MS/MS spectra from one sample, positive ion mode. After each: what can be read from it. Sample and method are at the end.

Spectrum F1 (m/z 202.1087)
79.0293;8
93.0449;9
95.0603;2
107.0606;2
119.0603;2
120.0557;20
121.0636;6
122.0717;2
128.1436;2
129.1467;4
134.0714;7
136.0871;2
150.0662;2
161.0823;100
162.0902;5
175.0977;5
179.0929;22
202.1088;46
The ion is C10H12N5+. (p = 0.99). RT = 11.9 min.
Peaks:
  m/z 79.0293 C4H3N2+
  m/z 93.0449 C5H5N2+
  m/z 120.0557 C6H6N3+
  m/z 134.0714 C7H8N3+
  m/z 161.0823 C8H9N4+
  m/z 175.0977 C9H11N4+
  m/z 202.1088 C10H12N5+ (precursor)

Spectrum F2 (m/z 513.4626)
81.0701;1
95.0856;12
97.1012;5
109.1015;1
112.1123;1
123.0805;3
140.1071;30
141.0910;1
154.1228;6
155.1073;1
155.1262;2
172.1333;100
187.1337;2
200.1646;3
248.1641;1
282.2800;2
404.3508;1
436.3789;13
Best ion formula, uncertain: C30H61N2O4+. This ion alone may not settle the call. (p = 0.68). RT = 11.9 min.
Peaks:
  m/z 95.0856 C7H11+
  m/z 97.1012 C7H13+
  m/z 140.1071 C8H14NO+
  m/z 154.1228 C9H16NO+
  m/z 172.1333 C9H18NO2+
  m/z 436.3789 C27H50NO3+

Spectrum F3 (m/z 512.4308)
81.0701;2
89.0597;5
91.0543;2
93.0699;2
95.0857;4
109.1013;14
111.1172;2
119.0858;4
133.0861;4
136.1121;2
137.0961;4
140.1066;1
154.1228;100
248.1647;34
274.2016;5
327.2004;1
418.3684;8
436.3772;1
The ion is C30H58NO5+. (p = 0.95). RT = 11.9 min.
Peaks:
  m/z 95.0857 C7H11+
  m/z 109.1013 C8H13+
  m/z 137.0961 C9H13O+
  m/z 154.1228 C9H16NO+
  m/z 248.1647 C15H22NO2+
  m/z 274.2016 C14H28NO4+
  m/z 418.3684 C27H48NO2+

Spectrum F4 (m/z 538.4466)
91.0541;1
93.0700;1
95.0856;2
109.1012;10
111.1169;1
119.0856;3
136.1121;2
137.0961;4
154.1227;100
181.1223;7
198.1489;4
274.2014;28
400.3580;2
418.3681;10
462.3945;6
The ion is C32H60NO5+. (p = 0.99). RT = 12.0 min.
Peaks:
  m/z 109.1012 C8H13+
  m/z 154.1227 C9H16NO+
  m/z 181.1223 C11H17O2+
  m/z 198.1489 C11H20NO2+
  m/z 274.2014 C14H28NO4+
  m/z 418.3681 C27H48NO2+
  m/z 462.3945 C29H52NO3+

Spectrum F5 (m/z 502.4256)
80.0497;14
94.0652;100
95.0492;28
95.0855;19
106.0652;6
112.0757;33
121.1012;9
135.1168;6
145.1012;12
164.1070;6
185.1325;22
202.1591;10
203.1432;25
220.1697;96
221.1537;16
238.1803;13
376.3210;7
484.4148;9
The ion is C32H56NO3+. (p = 0.94). RT = 12.0 min.
Peaks:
  m/z 80.0497 C5H6N+
  m/z 94.0652 C6H8N+
  m/z 95.0492 C6H7O+
  m/z 95.0855 C7H11+
  m/z 106.0652 C7H8N+
  m/z 112.0757 C6H10NO+
  m/z 135.1168 C10H15+
  m/z 145.1012 C11H13+
  m/z 164.1070 C10H14NO+
  m/z 185.1325 C14H17+
  m/z 202.1591 C14H20N+
  m/z 203.1432 C14H19O+
  m/z 220.1697 C14H22NO+
  m/z 221.1537 C14H21O2+
  m/z 238.1803 C14H24NO2+
  m/z 376.3210 C24H42NO2+
  m/z 484.4148 C32H54NO2+

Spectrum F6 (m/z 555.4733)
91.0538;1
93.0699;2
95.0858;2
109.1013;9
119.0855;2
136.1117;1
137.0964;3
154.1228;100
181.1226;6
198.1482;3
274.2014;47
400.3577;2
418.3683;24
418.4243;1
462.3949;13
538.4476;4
The ion is C32H63N2O5+. (p = 1.00). RT = 12.0 min.
Peaks:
  m/z 109.1013 C8H13+
  m/z 154.1228 C9H16NO+
  m/z 181.1226 C11H17O2+
  m/z 274.2014 C14H28NO4+
  m/z 462.3949 C29H52NO3+
  m/z 538.4476 C32H60NO5+

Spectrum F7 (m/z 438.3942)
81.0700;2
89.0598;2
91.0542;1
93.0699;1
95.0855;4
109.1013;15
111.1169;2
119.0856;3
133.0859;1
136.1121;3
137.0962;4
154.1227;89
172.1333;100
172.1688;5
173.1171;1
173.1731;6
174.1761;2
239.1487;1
Likely formula C27H51NO3 ([M+H]+, ion C27H52NO3+). (p = 0.94). RT = 12.0 min.
Possible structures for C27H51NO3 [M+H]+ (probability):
  CCCCCCCCCCCCCCCCCC(=O)NCC1(CC(=O)O)CCCCC1 (in silico) (0.21)
  none of these (0.79)
Peaks:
  m/z 109.1013 C8H13+
  m/z 154.1227 C9H16NO+
  m/z 172.1333 C9H18NO2+
  m/z 172.1688 C10H22NO+

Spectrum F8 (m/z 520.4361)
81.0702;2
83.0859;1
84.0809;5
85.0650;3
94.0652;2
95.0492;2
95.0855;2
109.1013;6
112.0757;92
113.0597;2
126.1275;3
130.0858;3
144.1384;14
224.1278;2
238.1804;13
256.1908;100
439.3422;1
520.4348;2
Best ion formula, uncertain: C32H58NO4+. (p = 0.82). RT = 12.0 min.
Peaks:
  m/z 84.0809 C5H10N+
  m/z 109.1013 C8H13+
  m/z 112.0757 C6H10NO+
  m/z 144.1384 C8H18NO+
  m/z 238.1804 C14H24NO2+
  m/z 256.1908 C14H26NO3+
  m/z 520.4348 C32H58NO4+ (precursor)

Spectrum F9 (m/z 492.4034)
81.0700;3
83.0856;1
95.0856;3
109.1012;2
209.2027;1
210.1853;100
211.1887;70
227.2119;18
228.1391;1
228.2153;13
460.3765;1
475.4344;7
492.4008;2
No confident match or formula. RT = 12.0 min

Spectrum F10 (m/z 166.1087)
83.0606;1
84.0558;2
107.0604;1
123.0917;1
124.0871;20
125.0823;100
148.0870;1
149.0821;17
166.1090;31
The ion is C7H12N5+. (p = 1.00). RT = 12.0 min.
Peaks:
  m/z 124.0871 C6H10N3+
  m/z 125.0823 C5H9N4+
  m/z 149.0821 C7H9N4+
  m/z 166.1090 C7H12N5+ (precursor)

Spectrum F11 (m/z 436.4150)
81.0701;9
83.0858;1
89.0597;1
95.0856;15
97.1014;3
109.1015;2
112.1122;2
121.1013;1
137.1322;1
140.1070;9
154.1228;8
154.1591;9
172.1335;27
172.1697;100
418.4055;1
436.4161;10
The ion is C28H54NO2+. (p = 0.97). RT = 12.0 min.
Peaks:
  m/z 81.0701 C6H9+
  m/z 95.0856 C7H11+
  m/z 140.1070 C8H14NO+
  m/z 154.1228 C9H16NO+
  m/z 154.1591 C10H20N+
  m/z 172.1335 C9H18NO2+
  m/z 172.1697 C10H22NO+
  m/z 436.4161 C28H54NO2+ (precursor)

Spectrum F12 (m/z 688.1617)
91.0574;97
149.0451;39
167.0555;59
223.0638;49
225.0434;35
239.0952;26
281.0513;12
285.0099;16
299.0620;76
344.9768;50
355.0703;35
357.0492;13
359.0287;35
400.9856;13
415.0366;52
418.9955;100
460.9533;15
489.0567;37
No confident match or formula. RT = 12.0 min

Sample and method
Source given for the study: environmental samples
Acquired on: Q Exactive
Study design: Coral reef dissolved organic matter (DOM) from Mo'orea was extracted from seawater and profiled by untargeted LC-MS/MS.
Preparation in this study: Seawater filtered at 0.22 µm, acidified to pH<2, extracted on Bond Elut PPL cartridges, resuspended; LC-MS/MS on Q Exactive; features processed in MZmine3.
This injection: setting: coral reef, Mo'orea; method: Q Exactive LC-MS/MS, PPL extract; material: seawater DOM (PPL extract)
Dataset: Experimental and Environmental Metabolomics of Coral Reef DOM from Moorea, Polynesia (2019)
